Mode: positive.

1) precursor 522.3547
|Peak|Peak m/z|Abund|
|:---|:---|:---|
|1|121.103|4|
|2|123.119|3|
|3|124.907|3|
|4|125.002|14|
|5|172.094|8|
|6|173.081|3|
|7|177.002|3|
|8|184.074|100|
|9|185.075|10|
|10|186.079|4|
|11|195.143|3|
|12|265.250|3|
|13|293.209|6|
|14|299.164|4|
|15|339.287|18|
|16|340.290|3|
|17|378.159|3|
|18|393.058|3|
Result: Composition C26H53NO7P+; not identified further. Confidence 0.98. RT = 396 s.
Peak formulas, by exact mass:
  339.287 C21H39O3+

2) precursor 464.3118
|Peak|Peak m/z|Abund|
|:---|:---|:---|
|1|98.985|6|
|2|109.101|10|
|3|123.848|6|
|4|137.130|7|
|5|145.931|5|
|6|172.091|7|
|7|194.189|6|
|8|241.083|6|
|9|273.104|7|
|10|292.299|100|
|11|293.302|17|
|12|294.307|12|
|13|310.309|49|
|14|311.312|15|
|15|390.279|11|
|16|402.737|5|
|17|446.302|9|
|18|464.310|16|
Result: Likely formula C23H46NO6P ([M+H]+, ion C23H47NO6P+). Confidence 0.91. RT = 408 s.
Peak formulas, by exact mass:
  464.310 C23H47NO6P+ precursor
  446.302 C23H45NO5P+ (loss of H2O)
  390.279 C20H41NO4P+ (loss of C3H6O2)
  310.309 C20H40NO+
  292.299 C20H38N+
  241.083 C8H18O6P+
  194.189 C13H24N+
  109.101 C8H13+
  98.985 H4O4P+
Structure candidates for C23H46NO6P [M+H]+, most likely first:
  CCCCCC=CCC=CCCCCCCCCNCCOP(=O)(O)OCC(O)CO (in silico), p=14%
  none of these, p=86%

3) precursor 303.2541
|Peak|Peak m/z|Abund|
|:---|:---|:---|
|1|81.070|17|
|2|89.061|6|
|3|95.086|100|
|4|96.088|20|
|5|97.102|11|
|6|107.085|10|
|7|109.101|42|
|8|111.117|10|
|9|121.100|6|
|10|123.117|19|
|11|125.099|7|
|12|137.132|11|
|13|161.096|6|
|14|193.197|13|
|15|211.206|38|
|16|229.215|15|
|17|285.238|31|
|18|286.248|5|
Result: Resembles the [M+H]+ spectrum of MG 16:0 (m/z 331.2843); the precursor differs by -C2H4. Ion C17H35O4+, neutral C17H34O4. The scaffold is a hypothesis. RT = 427 s.
Peak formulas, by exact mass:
  229.215 C14H29O2+ (loss of C3H6O2)
  211.206 C14H27O+ (loss of C3H8O3)
  193.197 C14H25+
  137.132 C10H17+
  123.117 C9H15+
  111.117 C8H15+
  109.101 C8H13+
  97.102 C7H13+
  95.086 C7H11+
  81.070 C6H9+

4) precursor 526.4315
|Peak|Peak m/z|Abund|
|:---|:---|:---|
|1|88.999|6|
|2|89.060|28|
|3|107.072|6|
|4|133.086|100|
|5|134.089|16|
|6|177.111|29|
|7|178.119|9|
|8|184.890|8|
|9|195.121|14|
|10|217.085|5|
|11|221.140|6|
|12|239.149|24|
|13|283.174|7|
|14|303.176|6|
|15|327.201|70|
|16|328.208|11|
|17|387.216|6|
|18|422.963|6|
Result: Likely formula C27H56O8 ([M+NH4]+, ion C27H60NO8+). Likely class: Organooxygen compounds. Confidence 0.92. RT = 455 s.
Peak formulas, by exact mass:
  327.201 C14H31O8+
  283.174 C12H27O7+
  239.149 C10H23O6+
  107.072 C4H11O3+
Structure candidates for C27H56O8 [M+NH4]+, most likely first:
  CCCCCCCCCCCCCOCCOCCOCCOCCOCCOCCOCCO, p=17%
  CCCCCCCCCCCC(C)OCCOCCOCCOCCOCCOCCOCCO (in silico), p=9%
  none of these, p=74%

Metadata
Sample origin: Homo sapiens
Instrument: maXis
Run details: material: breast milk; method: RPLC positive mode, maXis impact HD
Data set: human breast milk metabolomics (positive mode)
